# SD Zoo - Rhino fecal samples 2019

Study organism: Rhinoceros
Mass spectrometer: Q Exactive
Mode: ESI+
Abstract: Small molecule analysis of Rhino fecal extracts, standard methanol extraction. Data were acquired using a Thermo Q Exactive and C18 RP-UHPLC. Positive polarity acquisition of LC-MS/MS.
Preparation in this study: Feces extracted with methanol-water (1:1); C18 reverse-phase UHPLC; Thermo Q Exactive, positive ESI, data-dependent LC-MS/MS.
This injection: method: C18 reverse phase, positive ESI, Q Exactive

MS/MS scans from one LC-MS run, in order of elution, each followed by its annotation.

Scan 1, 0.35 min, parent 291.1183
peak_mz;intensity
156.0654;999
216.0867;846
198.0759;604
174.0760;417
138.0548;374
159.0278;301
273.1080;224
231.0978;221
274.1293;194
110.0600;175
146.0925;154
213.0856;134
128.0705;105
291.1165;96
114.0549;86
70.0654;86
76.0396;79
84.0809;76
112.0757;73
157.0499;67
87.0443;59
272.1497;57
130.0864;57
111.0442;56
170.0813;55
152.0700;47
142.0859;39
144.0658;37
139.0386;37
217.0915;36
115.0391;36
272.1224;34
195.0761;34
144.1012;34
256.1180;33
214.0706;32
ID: Peaks explained: 216.0867 C9H14NO5+, 156.0654 C7H10NO3+. Ion C11H19N2O7+, likely [M+H]+ of C11H18N2O7; structure open. Estimated probability 0.97.

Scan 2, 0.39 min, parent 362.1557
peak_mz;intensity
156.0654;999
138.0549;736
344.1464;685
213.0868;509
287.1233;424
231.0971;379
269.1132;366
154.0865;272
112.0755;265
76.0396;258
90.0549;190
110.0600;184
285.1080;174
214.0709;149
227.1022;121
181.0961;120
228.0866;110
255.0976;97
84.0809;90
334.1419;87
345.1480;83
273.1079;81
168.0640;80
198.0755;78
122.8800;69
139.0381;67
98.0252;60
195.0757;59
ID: Peaks explained: 156.0654 C7H10NO3+, 138.0549 C7H8NO2+. Ion C14H24N3O8+, likely [M+H]+ of C14H23N3O8; structure open. Class: Carboxylic acids and derivatives. Estimated probability 0.97.

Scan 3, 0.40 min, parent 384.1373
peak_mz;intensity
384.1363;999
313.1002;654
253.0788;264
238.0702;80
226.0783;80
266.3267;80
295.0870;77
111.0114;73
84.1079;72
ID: Ion C14H23N3NaO8+, likely [M+Na]+ of C14H23N3O8; structure open. Class: Carboxylic acids and derivatives. Another ion of the same compound would help confirm this. Estimated probability 0.90.

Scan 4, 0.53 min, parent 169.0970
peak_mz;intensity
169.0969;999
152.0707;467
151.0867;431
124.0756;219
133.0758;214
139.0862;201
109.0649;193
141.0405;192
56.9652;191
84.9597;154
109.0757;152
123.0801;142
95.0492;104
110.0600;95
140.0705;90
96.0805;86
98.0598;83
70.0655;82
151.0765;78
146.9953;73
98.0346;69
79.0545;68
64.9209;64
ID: Composition C8H13N2O2+; not identified further. Estimated probability 0.99.

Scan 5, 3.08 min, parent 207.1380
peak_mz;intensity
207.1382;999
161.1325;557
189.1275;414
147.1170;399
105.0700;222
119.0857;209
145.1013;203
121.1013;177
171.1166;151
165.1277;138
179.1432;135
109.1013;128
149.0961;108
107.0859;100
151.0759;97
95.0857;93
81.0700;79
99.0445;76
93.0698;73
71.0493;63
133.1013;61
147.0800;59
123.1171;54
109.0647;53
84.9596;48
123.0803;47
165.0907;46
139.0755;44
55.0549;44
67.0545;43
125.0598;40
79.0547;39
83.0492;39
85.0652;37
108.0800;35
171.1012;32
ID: Fragment formulas: 189.1275 C13H17O+, 161.1325 C12H17+, 147.1170 C11H15+. Level 3: related to the [M+H-H2O]+ ion of 5-(6-Methyl-6-hydroxyheptyl)furan-2(5H)-one, CC(C)(O)CCCCCC1C=CC(=O)O1, with +C (+12.0000 Da). Ion formula C13H19O2+. The scaffold is a hypothesis.

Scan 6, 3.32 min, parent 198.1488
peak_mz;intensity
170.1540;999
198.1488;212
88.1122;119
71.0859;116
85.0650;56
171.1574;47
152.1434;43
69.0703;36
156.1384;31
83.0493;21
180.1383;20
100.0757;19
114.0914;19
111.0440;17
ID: Fragment formulas: 170.1540 C10H20NO+, 88.1122 C5H14N+, 71.0859 C5H11+. Composition C11H20NO2+; not identified further. Estimated probability 1.00.

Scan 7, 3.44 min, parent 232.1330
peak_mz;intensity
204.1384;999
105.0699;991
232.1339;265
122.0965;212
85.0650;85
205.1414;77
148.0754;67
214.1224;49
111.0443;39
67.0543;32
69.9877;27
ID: Fragment formulas: 204.1384 C13H18NO+, 122.0965 C8H12N+, 105.0699 C8H9+, 85.0650 C5H9O+. Composition C14H18NO2+; not identified further. Estimated probability 1.00.

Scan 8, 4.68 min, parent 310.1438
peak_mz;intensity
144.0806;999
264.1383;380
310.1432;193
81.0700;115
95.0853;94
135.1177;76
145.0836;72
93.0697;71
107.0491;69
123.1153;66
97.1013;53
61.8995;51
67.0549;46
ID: Peaks explained: 264.1383 C18H18NO+, 144.0806 C10H10N+. Ion C19H20NO3+, likely [M+H]+ of C19H19NO3; structure open. Estimated probability 0.89.

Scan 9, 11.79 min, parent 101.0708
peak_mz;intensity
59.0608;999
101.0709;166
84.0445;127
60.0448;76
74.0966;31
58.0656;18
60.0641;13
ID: Assigned ions: 84.0445 C4H6NO+, 59.0608 C2H7N2+. Ion C4H9N2O+, likely [M+H]+ of C4H8N2O; structure open. Class: Carboxylic acids and derivatives. Estimated probability 0.82.
Candidates for C4H8N2O [M+H]+, with the chance of each: 20% N-(1-aminoethylidene)acetamide, CC(=O)N=C(C)N; 5% N-(methyliminomethyl)acetamide, CN=CNC(C)=O; 75% something else
